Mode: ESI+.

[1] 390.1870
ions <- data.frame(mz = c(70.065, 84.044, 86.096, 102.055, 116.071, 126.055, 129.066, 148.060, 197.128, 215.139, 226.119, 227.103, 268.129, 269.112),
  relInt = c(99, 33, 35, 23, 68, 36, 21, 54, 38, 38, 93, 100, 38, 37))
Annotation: Best ion formula, uncertain: C16H28N3O8+. Confidence 0.90. Observed at 30 s.
Ranked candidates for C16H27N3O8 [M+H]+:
  Ile-Glu-Glu, CCC(C)C(N)C(=O)NC(CCC(=O)O)C(=O)NC(CCC(=O)O)C(=O)O (0.19)
  Glu-Ile-Glu, CCC(C)C(NC(=O)C(N)CCC(=O)O)C(=O)NC(CCC(=O)O)C(=O)O (0.08)
  Leu-Glu-Glu, CC(C)CC(N)C(=O)NC(CCC(=O)O)C(=O)NC(CCC(=O)O)C(=O)O (0.07)
  Glu-Leu-Glu, CC(C)CC(NC(=O)C(N)CCC(=O)O)C(=O)NC(CCC(=O)O)C(=O)O (0.05)
  none of these (0.61)
Peak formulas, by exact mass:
  269.112 = C12H17N2O5+
  268.129 = C12H18N3O4+
  227.103 = C10H15N2O4+
  226.119 = C10H16N3O3+
  215.139 = C10H19N2O3+
  197.128 = C10H17N2O2+
  148.060 = C5H10NO4+
  129.066 = C5H9N2O2+
  126.055 = C6H8NO2+
  116.071 = C5H10NO2+
  102.055 = C4H8NO2+
  86.096 = C5H12N+
  84.044 = C4H6NO+
  70.065 = C4H8N+

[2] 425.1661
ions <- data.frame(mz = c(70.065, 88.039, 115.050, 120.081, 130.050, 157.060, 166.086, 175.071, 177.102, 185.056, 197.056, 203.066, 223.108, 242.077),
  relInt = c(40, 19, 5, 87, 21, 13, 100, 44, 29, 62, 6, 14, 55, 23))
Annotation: Likely formula C18H24N4O8 ([M+H]+, ion C18H25N4O8+). Class: Polypeptides. Confidence 1.00. Observed at 63 s.
Ranked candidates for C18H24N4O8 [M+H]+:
  NC(CC(=O)O)C(=O)NC(CO)C(=O)NCC(=O)NC(Cc1ccccc1)C(=O)O (in silico) (0.17)
  NC(CO)C(=O)NC(CC(=O)O)C(=O)NCC(=O)NC(Cc1ccccc1)C(=O)O (in silico) (0.03)
  none of these (0.80)
Peak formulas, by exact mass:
  242.077 = C9H12N3O5+
  223.108 = C11H15N2O3+
  203.066 = C7H11N2O5+
  197.056 = C8H9N2O4+
  185.056 = C7H9N2O4+
  177.102 = C10H13N2O+
  175.071 = C6H11N2O4+
  166.086 = C9H12NO2+
  157.060 = C6H9N2O3+
  130.050 = C5H8NO3+
  120.081 = C8H10N+
  115.050 = C4H7N2O2+
  88.039 = C3H6NO2+
  70.065 = C4H8N+

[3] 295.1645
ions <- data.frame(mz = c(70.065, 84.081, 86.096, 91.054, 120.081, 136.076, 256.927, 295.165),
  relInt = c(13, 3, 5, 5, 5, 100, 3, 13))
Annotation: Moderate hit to H-Tyr-Leu-OH, C(CC(C)C)(NC(=O)C(N)Cc1ccc(O)cc1)C(=O)O; C15H22N2O4 as [M+H]+. The formula is firmer than the structure. The spectrum does not separate it from H-Tyr-Ile-OH (CCC(C)C(NC(=O)C(N)Cc1ccc(O)cc1)C(=O)O). (Organic acids and derivatives > Carboxylic acids and derivatives). Observed at 99 s.
Peak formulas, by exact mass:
  295.165 = C15H23N2O4+ precursor
  136.076 = C8H10NO+
  120.081 = C8H10N+
  91.054 = C7H7+
  86.096 = C5H12N+
  84.081 = C5H10N+
  70.065 = C4H8N+

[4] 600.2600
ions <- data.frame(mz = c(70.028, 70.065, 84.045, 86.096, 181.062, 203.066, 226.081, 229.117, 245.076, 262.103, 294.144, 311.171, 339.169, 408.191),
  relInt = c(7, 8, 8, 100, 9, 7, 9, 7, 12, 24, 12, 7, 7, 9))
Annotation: Likely formula C24H37N7O11 ([M+H]+, ion C24H38N7O11+). Confidence 0.93. Observed at 82 s.
Peak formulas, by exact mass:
  311.171 = C14H23N4O4+
  294.144 = C14H20N3O4+
  262.103 = C9H16N3O6+
  245.076 = C9H13N2O6+
  203.066 = C7H11N2O5+
  86.096 = C5H12N+
  84.045 = C4H6NO+
  70.065 = C4H8N+
  70.028 = C3H4NO+

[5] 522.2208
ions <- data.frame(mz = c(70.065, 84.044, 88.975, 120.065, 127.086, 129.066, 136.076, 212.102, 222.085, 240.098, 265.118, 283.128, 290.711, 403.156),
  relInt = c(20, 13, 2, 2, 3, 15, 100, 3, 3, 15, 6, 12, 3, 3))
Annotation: Ion formula C23H32N5O9+; adduct and structure open. Class: Polypeptides. Confidence 0.99. Observed at 57 s.
Peak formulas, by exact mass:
  283.128 = C13H19N2O5+
  265.118 = C13H17N2O4+
  240.098 = C10H14N3O4+
  136.076 = C8H10NO+
  129.066 = C5H9N2O2+
  84.044 = C4H6NO+
  70.065 = C4H8N+

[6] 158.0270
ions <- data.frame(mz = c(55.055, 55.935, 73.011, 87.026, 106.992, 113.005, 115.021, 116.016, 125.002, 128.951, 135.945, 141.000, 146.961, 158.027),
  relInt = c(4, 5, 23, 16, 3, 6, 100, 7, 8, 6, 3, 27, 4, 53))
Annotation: Ion formula C6H8NO2S+; adduct and structure open. Confidence 0.93. Observed at 28 s.
Peak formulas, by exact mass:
  158.027 = C6H8NO2S+ precursor
  141.000 = C6H5O2S+ (NH3 lost)
  116.016 = C4H6NOS+ (C2H2O lost)
  115.021 = C5H7OS+ (HNCO lost)
  113.005 = C5H5OS+ (CH3NO lost)
  87.026 = C4H7S+ (C2HNO2 lost)
  73.011 = C3H5S+ (C3H3NO2 lost)

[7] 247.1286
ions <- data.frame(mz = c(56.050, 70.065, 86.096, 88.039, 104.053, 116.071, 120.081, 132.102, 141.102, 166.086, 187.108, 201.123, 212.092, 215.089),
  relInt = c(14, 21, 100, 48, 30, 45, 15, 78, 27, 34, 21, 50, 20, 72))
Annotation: Likely formula C10H18N2O5 ([M+H]+, ion C10H19N2O5+). Class: Carboxylic acids and derivatives. Confidence 0.98. Observed at 36 s.
Ranked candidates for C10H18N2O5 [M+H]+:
  Asp-Ile, CCC(C)C(NC(=O)C(N)CC(=O)O)C(=O)O (0.16)
  aspartylleucine, CC(C)CC(NC(=O)C(N)CC(=O)O)C(=O)O (0.10)
  none of these (0.74)
Peak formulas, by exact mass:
  212.092 = C10H14NO4+ (H2O + NH3 lost)
  201.123 = C9H17N2O3+ (CH2O2 lost)
  187.108 = C8H15N2O3+ (C2H4O2 lost)
  166.086 = C9H12NO2+ (CH7NO3 lost)
  141.102 = C7H13N2O+
  132.102 = C6H14NO2+
  120.081 = C8H10N+
  116.071 = C5H10NO2+
  88.039 = C3H6NO2+
  86.096 = C5H12N+
  70.065 = C4H8N+
  56.050 = C3H6N+

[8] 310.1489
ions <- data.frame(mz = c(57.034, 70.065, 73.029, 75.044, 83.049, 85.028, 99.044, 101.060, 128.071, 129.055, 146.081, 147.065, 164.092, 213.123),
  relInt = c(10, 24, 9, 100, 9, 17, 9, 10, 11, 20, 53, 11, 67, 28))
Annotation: Best ion formula, uncertain: C12H24NO8+. Confidence 0.77. Observed at 22 s.
Peak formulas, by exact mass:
  164.092 = C6H14NO4+
  147.065 = C6H11O4+
  146.081 = C6H12NO3+
  129.055 = C6H9O3+
  128.071 = C6H10NO2+
  101.060 = C5H9O2+
  99.044 = C5H7O2+
  85.028 = C4H5O2+
  83.049 = C5H7O+
  75.044 = C3H7O2+
  73.029 = C3H5O2+
  70.065 = C4H8N+
  57.034 = C3H5O+

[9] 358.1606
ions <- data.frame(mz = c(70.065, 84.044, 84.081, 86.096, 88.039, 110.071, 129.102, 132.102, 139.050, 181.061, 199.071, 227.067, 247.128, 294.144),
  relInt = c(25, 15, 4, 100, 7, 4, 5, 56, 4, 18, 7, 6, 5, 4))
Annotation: Likely formula C15H23N3O7 ([M+H]+, ion C15H24N3O7+). Confidence 0.92. Observed at 128 s.
Ranked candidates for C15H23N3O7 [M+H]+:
  CCC(C)C(NC(=O)C(CC(=O)O)NC(=O)C1CCC(=O)N1)C(=O)O (in silico) (0.14)
  none of these (0.86)
Peak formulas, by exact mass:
  294.144 = C14H20N3O4+ (CH2O2 + H2O lost)
  247.128 = C10H19N2O5+
  227.067 = C9H11N2O5+
  199.071 = C8H11N2O4+
  181.061 = C8H9N2O3+
  139.050 = C6H7N2O2+
  132.102 = C6H14NO2+
  129.102 = C6H13N2O+
  88.039 = C3H6NO2+
  86.096 = C5H12N+
  84.044 = C4H6NO+
  70.065 = C4H8N+

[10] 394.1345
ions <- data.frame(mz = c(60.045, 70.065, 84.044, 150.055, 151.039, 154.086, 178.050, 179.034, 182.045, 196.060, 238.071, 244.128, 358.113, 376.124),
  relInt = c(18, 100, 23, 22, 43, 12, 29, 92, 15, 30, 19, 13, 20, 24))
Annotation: Ion formula C15H24NO11+; adduct and structure open. Confidence 1.00. Observed at 26 s.
Peak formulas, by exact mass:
  376.124 = C15H22NO10+ (H2O lost)
  358.113 = C15H20NO9+ (2 H2O lost)
  196.060 = C9H10NO4+
  182.045 = C8H8NO4+
  179.034 = C9H7O4+
  178.050 = C9H8NO3+
  154.086 = C8H12NO2+
  151.039 = C8H7O3+
  150.055 = C8H8NO2+
  84.044 = C4H6NO+
  70.065 = C4H8N+
  60.045 = C2H6NO+

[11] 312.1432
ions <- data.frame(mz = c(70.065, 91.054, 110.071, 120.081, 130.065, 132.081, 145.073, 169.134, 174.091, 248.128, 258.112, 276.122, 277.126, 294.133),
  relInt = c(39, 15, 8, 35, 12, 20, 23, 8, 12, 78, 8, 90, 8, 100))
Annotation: Likely formula C15H21NO6 ([M+H]+, ion C15H22NO6+). Confidence 0.97. Observed at 43 s.
Ranked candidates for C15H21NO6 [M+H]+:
  CC1OC(O)(CNC(Cc2ccccc2)C(=O)O)C(O)C1O (in silico) (0.13)
  none of these (0.87)
Peak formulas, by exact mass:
  294.133 = C15H20NO5+ (H2O lost)
  276.122 = C15H18NO4+ (2 H2O lost)
  258.112 = C15H16NO3+ (3 H2O lost)
  248.128 = C14H18NO3+ (CH2O2 + H2O lost)
  174.091 = C11H12NO+
  132.081 = C9H10N+
  130.065 = C9H8N+
  120.081 = C8H10N+
  91.054 = C7H7+
  70.065 = C4H8N+

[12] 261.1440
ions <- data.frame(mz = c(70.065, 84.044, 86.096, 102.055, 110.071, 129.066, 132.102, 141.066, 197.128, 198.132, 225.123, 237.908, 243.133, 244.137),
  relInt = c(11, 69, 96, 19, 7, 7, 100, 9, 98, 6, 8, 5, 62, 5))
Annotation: Likely formula C11H20N2O5 ([M+H]+, ion C11H21N2O5+). Class: Carboxylic acids and derivatives. Confidence 0.97. Observed at 37 s.
Ranked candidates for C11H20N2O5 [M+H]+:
  glutamylisoleucine, CCC(C)C(NC(=O)C(N)CCC(=O)O)C(=O)O (0.43)
  Glu-Leu, CC(C)CC(NC(=O)C(N)CCC(=O)O)C(=O)O (0.03)
  gamma-Glu-Ile, CCC(C)C(NC(=O)CCC(N)C(=O)O)C(=O)O (0.03)
  none of these (0.51)
Peak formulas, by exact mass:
  243.133 = C11H19N2O4+ (H2O lost)
  225.123 = C11H17N2O3+ (2 H2O lost)
  197.128 = C10H17N2O2+ (CH2O2 + H2O lost)
  141.066 = C6H9N2O2+
  132.102 = C6H14NO2+
  129.066 = C5H9N2O2+
  102.055 = C4H8NO2+
  86.096 = C5H12N+
  84.044 = C4H6NO+
  70.065 = C4H8N+

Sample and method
Source: Homo sapiens
MS platform: Q Exactive
This injection: time: 10:00 h; extract: 80% methanol; material: saliva
Data set: SEED - Saliva Dataset
